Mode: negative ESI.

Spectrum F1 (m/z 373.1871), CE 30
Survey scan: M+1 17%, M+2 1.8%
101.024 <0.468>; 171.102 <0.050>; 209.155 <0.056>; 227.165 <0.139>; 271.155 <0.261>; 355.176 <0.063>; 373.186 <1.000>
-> Ion formula C18H29O8-; adduct and structure open. Confidence 1.00. RT 10.2 min.
Peak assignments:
  101.024 C4H5O3-
  171.102 C9H15O3-
  209.155 C13H21O2- (loss of C5H8O6)
  227.165 C13H23O3- (loss of C5H6O5)
  271.155 C14H23O5- (loss of C4H6O3)
  355.176 C18H27O7- (loss of H2O)
  373.186 precursor

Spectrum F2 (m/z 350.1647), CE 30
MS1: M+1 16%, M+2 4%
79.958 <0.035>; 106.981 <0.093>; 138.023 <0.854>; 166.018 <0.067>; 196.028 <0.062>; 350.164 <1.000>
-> Likely formula C15H29NO6S ([M-H]-, ion C15H28NO6S-). Class: Fatty Acyls. Confidence 0.97. RT 10.2 min.
Peak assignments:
  106.981 C2H3O3S-
  138.023 C3H8NO3S-
  166.018 C4H8NO4S- (loss of C11H20O2)
  196.028 C5H10NO5S- (loss of C10H18O)
  350.164 precursor

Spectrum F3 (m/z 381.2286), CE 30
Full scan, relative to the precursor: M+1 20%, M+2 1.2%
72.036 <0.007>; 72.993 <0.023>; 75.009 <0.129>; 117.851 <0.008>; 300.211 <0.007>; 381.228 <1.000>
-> Ion formula C21H33O6-; adduct and structure open. Confidence 0.92. RT 10.2 min.
Peak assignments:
  72.993 C2HO3-
  75.009 C2H3O3-
  381.228 precursor

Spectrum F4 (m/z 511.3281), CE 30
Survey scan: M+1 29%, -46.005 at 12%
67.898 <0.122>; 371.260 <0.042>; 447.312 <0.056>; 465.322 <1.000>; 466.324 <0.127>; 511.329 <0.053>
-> Ion formula C28H47O8-; adduct and structure open. Class: Steroids and steroid derivatives. Confidence 1.00. RT 10.3 min.
Peak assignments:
  447.312 C27H43O5- (loss of CH2O2 + H2O)
  465.322 C27H45O6- (loss of CH2O2)
  511.329 precursor

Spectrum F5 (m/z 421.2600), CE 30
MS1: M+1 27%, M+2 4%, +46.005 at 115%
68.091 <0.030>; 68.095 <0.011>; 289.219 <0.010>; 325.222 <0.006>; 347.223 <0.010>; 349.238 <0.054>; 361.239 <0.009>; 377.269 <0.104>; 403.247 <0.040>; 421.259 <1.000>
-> Likely formula C24H38O6 ([M-H]-, ion C24H37O6-). Confidence 0.97. RT 10.3 min.
Possible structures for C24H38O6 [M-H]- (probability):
  6% CC12CCC(O)CC1CC(O)C1C2CCC2(C)C(C(CCC(=O)O)C(=O)O)CCC12 (in silico)
  4% CC12CCC(O)CC1C(O)CC1C2CCC2(C)C(C(CCC(=O)O)C(=O)O)CCC12 (in silico)
  90% something else
Peak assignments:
  347.223 C21H31O4- (loss of C3H6O2)
  349.238 C21H33O4- (loss of C3H4O2)
  361.239 C22H33O4- (loss of C2H4O2)
  377.269 C23H37O4- (loss of CO2)
  421.259 precursor

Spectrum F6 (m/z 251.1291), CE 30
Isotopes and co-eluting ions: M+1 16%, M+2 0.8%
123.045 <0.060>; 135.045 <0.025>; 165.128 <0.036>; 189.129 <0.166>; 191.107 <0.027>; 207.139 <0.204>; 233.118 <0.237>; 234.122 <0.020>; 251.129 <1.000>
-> Ion formula C14H19O4-; adduct and structure open. Confidence 1.00. RT 10.4 min.
Peak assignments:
  123.045 C7H7O2- (loss of C7H12O2)
  135.045 C8H7O2- (loss of C6H12O2)
  165.128 C11H17O- (loss of C3H2O3)
  189.129 C13H17O- (loss of CH2O3)
  191.107 C12H15O2- (loss of C2H4O2)
  207.139 C13H19O2- (loss of CO2)
  233.118 C14H17O3- (loss of H2O)
  251.129 precursor

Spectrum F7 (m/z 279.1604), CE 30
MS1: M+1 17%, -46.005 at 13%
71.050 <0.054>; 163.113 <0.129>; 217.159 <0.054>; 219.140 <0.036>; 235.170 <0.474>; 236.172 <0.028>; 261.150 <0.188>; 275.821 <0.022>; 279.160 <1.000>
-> Ion formula C16H23O4-; adduct and structure open. Confidence 1.00. RT 10.4 min.
Peak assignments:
  71.050 C4H7O-
  163.113 C11H15O- (loss of C5H8O3)
  217.159 C15H21O- (loss of CH2O3)
  219.140 C14H19O2- (loss of C2H4O2)
  235.170 C15H23O2- (loss of CO2)
  261.150 C16H21O3- (loss of H2O)
  279.160 precursor

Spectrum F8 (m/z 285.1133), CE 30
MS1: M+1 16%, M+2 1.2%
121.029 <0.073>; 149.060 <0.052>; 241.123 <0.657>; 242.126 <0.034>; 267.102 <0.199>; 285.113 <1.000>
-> Likely formula C17H18O4 ([M-H]-, ion C17H17O4-). Confidence 0.98. RT 10.5 min.
Possible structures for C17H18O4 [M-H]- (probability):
  10% O=C(O)CCc1cc(O)cc(CCc2cccc(O)c2)c1
  4% 2-hydroxy-6-[4-(4-hydroxyphenyl)butyl]benzoic acid, O=C(O)c1c(O)cccc1CCCCc1ccc(O)cc1
  86% something else
Peak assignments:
  121.029 C7H5O2- (loss of C10H12O2)
  149.060 C9H9O2- (loss of C8H8O2)
  241.123 C16H17O2- (loss of CO2)
  267.102 C17H15O3- (loss of H2O)
  285.113 precursor

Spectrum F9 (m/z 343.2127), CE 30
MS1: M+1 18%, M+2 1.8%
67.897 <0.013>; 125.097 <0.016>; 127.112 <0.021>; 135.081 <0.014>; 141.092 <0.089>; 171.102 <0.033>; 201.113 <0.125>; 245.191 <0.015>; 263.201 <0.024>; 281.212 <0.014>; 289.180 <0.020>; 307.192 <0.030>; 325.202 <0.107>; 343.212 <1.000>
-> Ion formula C18H31O6-; adduct and structure open. Class: Fatty Acyls. Confidence 1.00. RT 10.5 min.
Peak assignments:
  125.097 C8H13O-
  127.112 C8H15O-
  135.081 C9H11O-
  141.092 C8H13O2-
  171.102 C9H15O3- (loss of C9H16O3)
  201.113 C10H17O4- (loss of C8H14O2)
  245.191 C17H25O- (loss of CH6O5)
  263.201 C17H27O2- (loss of CH4O4)
  281.212 C17H29O3- (loss of CH2O3)
  289.180 C18H25O3- (loss of 3 H2O)
  307.192 C18H27O4- (loss of 2 H2O)
  325.202 C18H29O5- (loss of H2O)
  343.212 precursor

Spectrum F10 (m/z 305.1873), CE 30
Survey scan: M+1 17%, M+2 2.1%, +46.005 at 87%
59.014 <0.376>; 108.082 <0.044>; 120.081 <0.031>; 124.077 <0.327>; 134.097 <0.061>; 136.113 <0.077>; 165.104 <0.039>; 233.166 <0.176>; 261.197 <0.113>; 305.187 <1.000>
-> Ion formula C17H25N2O3-; adduct and structure open. Confidence 0.97. RT 10.5 min.
Peak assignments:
  59.014 C2H3O2-
  108.082 C7H10N- (loss of C10H15NO3)
  120.081 C8H10N- (loss of C9H15NO3)
  124.077 C7H10NO- (loss of C10H15NO2)
  134.097 C9H12N- (loss of C8H13NO3)
  136.113 C9H14N- (loss of C8H11NO3)
  165.104 C9H13N2O- (loss of C8H12O2)
  233.166 C14H21N2O- (loss of C3H4O2)
  261.197 C16H25N2O- (loss of CO2)
  305.187 precursor

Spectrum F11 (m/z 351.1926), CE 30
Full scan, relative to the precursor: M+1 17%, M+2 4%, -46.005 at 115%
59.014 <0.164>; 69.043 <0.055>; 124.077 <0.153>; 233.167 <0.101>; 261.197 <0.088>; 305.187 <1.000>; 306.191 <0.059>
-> Ion formula C18H27N2O5-; adduct and structure open. Confidence 0.98. RT 10.5 min.
Peak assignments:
  59.014 C2H3O2-
  124.077 C7H10NO-
  261.197 C16H25N2O- (loss of C2H2O4)
  305.187 C17H25N2O3- (loss of CH2O2)

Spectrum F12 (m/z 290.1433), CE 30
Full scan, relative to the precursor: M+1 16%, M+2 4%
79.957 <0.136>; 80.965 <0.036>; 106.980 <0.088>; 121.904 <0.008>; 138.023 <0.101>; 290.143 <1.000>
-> Likely formula C13H25NO4S ([M-H]-, ion C13H24NO4S-). Confidence 0.98. RT 10.5 min.
Peak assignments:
  80.965 HO3S-
  106.980 C2H3O3S- (loss of C11H21NO)
  138.023 C3H8NO3S- (loss of C10H16O)
  290.143 precursor

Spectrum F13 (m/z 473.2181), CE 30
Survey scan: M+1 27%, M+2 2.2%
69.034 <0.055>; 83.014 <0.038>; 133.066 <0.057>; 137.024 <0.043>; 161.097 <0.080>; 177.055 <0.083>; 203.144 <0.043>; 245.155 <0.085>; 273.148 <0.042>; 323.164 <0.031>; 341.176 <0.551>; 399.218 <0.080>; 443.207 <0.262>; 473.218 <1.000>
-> Likely formula C26H34O8 ([M-H]-, ion C26H33O8-). Confidence 0.97. RT 10.6 min.
Peak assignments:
  69.034 C4H5O-
  83.014 C4H3O2-
  133.066 C9H9O-
  137.024 C7H5O3-
  161.097 C11H13O-
  177.055 C10H9O3-
  203.144 C14H19O-
  245.155 C16H21O2-
  341.176 C21H25O4- (loss of C5H8O4)
  399.218 C24H31O5- (loss of C2H2O3)
  443.207 C25H31O7- (loss of CH2O)
  473.218 precursor

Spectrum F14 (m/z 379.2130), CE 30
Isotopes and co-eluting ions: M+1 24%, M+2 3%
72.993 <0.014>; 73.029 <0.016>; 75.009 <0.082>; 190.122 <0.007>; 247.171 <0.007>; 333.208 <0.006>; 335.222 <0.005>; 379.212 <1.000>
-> Ion formula C21H31O6-; adduct and structure open. Class: Steroids and steroid derivatives. Confidence 0.99. RT 10.6 min.
Peak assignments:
  72.993 C2HO3-
  73.029 C3H5O2-
  75.009 C2H3O3-
  247.171 C16H23O2- (loss of C5H8O4)
  335.222 C20H31O4- (loss of CO2)
  379.212 precursor

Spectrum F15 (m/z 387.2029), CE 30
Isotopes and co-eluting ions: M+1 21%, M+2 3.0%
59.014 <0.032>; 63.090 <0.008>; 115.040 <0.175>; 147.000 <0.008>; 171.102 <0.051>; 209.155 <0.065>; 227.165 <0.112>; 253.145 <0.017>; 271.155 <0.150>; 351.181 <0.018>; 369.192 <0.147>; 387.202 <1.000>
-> Likely formula C19H32O8 ([M-H]-, ion C19H31O8-). Class: Fatty Acyls. Confidence 0.99. RT 10.7 min.
Peak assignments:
  59.014 C2H3O2-
  115.040 C5H7O3-
  171.102 C9H15O3-
  209.155 C13H21O2- (loss of C6H10O6)
  227.165 C13H23O3- (loss of C6H8O5)
  253.145 C14H21O4- (loss of C5H10O4)
  271.155 C14H23O5- (loss of C5H8O3)
  351.181 C19H27O6- (loss of 2 H2O)
  369.192 C19H29O7- (loss of H2O)
  387.202 precursor

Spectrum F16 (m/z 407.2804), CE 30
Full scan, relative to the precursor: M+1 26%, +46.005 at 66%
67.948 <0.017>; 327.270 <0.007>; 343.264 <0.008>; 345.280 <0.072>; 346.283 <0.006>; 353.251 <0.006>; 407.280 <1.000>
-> Ion formula C24H39O5-; adduct and structure open. Class: Steroids and steroid derivatives. Confidence 0.99. RT 10.7 min.
Peak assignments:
  327.270 C23H35O- (loss of CH4O4)
  343.264 C23H35O2- (loss of CH2O2 + H2O)
  345.280 C23H37O2- (loss of CH2O3)
  407.280 precursor

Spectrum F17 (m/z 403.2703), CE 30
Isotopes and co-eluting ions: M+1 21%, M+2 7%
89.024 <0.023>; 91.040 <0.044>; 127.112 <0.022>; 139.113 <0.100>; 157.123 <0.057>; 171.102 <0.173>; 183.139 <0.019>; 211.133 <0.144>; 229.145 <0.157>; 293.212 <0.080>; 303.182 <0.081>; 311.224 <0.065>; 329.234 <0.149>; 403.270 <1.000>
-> Ion formula C21H39O7-; adduct and structure open. Class: Fatty Acyls. Confidence 1.00. RT 10.9 min.
Peak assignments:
  89.024 C3H5O3-
  91.040 C3H7O3-
  127.112 C8H15O-
  139.113 C9H15O-
  157.123 C9H17O2-
  171.102 C9H15O3-
  183.139 C11H19O2-
  211.133 C12H19O3- (loss of C9H20O4)
  229.145 C12H21O4- (loss of C9H18O3)
  293.212 C18H29O3- (loss of C3H10O4)
  303.182 C15H27O6- (loss of C6H12O)
  403.270 precursor

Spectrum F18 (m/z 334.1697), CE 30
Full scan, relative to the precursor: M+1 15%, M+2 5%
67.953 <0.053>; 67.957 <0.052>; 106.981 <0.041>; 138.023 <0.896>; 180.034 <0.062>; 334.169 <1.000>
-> Formula only (level 4): C15H29NO5S, [M-H]-. RT 10.9 min.
Peak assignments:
  106.981 C2H3O3S-
  138.023 C3H8NO3S- (loss of C12H20O2)
  180.034 C5H10NO4S- (loss of C10H18O)
  334.169 precursor

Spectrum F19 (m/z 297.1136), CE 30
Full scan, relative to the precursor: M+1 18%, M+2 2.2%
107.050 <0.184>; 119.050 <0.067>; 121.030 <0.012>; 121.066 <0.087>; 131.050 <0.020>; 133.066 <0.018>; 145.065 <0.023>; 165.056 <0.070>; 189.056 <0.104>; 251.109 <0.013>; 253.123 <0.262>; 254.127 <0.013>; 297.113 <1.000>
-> C18H18O4, seen as [M-H]-. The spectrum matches Enterolactone, O=C1OCC(Cc2cccc(O)c2)C1Cc1cccc(O)c1 (MSI level 2). (Lignans, neolignans and related compounds > Furanoid lignans). RT 10.9 min.
Peak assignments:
  107.050 C7H7O- (*Cc1cccc(O)c1)
  119.050 C8H7O- (loss of C10H10O3)
  121.030 C7H5O2- (loss of C11H12O2)
  121.066 C8H9O- (loss of C10H8O3)
  131.050 C9H7O- (loss of C9H10O3)
  133.066 C9H9O- (loss of C9H8O3)
  145.065 C10H9O- (loss of C8H8O3)
  165.056 C9H9O3- (loss of C9H8O)
  189.056 C11H9O3- (loss of C7H8O)
  253.123 C17H17O2- (loss of CO2)
  297.113 precursor

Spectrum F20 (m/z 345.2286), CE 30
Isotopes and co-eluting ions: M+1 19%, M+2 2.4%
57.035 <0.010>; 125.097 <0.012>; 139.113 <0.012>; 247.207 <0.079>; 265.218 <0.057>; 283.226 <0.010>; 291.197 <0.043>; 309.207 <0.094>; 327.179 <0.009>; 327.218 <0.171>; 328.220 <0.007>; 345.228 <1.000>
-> Likely formula C18H34O6 ([M-H]-, ion C18H33O6-). Class: Fatty Acyls. Confidence 1.00. RT 10.9 min.
Possible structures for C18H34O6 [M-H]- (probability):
  30% Phloionic acid, O=C(O)CCCCCCCC(O)C(O)CCCCCCCC(=O)O
  3% O=C(O)CCCCCCCCC(O)C(O)CCCCCCC(=O)O (in silico)
  67% something else
Peak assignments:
  57.035 C3H5O-
  125.097 C8H13O-
  139.113 C9H15O-
  247.207 C17H27O- (loss of CH6O5)
  265.218 C17H29O2- (loss of CH4O4)
  291.197 C18H27O3- (loss of 3 H2O)
  309.207 C18H29O4- (loss of 2 H2O)
  327.218 C18H31O5- (loss of H2O)
  345.228 precursor

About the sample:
Instrument: Thermo Scientific Q Exactive Plus
Repository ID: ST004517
